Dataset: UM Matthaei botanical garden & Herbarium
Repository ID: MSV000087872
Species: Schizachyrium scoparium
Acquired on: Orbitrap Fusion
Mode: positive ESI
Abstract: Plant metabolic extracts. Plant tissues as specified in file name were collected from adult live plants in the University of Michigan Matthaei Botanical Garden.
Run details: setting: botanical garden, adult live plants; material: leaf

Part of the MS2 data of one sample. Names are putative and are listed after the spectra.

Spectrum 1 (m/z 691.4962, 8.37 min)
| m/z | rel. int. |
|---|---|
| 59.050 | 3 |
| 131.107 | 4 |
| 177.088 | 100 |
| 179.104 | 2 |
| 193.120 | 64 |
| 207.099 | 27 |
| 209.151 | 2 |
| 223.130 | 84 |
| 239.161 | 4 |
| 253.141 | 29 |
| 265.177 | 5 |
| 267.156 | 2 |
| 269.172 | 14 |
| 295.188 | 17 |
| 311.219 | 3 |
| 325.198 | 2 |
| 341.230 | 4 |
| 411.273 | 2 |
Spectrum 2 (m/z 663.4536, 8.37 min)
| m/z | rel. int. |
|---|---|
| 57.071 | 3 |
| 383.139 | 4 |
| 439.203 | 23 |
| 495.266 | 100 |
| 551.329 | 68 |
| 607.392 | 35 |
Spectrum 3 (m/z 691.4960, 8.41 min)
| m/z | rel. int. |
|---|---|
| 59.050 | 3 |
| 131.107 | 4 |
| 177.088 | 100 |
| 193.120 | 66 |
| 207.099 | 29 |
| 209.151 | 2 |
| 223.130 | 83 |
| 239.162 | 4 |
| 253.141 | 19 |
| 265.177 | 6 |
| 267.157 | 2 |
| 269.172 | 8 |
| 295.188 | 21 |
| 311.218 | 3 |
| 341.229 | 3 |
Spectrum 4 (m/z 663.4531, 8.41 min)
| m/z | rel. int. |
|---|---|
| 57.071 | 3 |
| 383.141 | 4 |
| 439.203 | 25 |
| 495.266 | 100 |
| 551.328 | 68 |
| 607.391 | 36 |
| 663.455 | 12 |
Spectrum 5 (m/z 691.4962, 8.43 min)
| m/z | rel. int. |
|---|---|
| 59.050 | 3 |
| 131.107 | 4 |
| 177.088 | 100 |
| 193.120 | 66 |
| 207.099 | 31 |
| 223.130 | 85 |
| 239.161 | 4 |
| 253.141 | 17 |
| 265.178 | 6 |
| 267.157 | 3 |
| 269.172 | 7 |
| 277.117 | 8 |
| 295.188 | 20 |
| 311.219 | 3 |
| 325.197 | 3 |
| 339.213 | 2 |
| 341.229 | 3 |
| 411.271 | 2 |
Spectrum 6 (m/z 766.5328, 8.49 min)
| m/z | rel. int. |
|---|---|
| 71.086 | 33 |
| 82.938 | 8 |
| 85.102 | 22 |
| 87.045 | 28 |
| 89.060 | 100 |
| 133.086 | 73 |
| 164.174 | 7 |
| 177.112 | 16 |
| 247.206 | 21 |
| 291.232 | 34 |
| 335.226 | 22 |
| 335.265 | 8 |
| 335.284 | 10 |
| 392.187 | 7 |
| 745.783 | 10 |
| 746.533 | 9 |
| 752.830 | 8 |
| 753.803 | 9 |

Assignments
1 (691.4962): No confident match or formula.
2 (663.4536): [M+H]+ of Tris(2,4-di-tert-butylphenyl)phosphate (C42H63O4P); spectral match. CC(C)(C)c1ccc(OP(=O)(Oc2ccc(C(C)(C)C)cc2C(C)(C)C)Oc2ccc(C(C)(C)C)cc2C(C)(C)C)c(C(C)(C)C)c1.
Annotated peaks: m/z 607.392 C38H56O4P+ (loss of C4H8) | m/z 551.329 C34H48O4P+ (loss of C8H16) | m/z 495.266 C30H40O4P+ (loss of C12H24) | m/z 439.203 C26H32O4P+
3 (691.4960): Not annotated.
4 (663.4531): [M+H]+ of Tris(2,4-di-tert-butylphenyl)phosphate (C42H63O4P); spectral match. CC(C)(C)c1ccc(OP(=O)(Oc2ccc(C(C)(C)C)cc2C(C)(C)C)Oc2ccc(C(C)(C)C)cc2C(C)(C)C)c(C(C)(C)C)c1.
Annotated peaks: m/z 663.455 precursor | m/z 607.391 C38H56O4P+ (loss of C4H8) | m/z 551.328 C34H48O4P+ (loss of C8H16) | m/z 495.266 C30H40O4P+ (loss of C12H24) | m/z 439.203 C26H32O4P+ | m/z 383.141 C22H24O4P+
5 (691.4962): Unknown.
6 (766.5328): The ion is C39H76NO13+.
Annotated peaks: m/z 392.187 C24H26NO4+ | m/z 335.284 C21H37NO2+• | m/z 335.226 C23H29NO+• | m/z 291.232 C19H31O2+ | m/z 247.206 C17H27O+ | m/z 177.112 C8H17O4+ | m/z 133.086 C6H13O3+ | m/z 89.060 C4H9O2+ | m/z 87.045 C4H7O2+ | m/z 85.102 C6H13+ | m/z 71.086 C5H11+
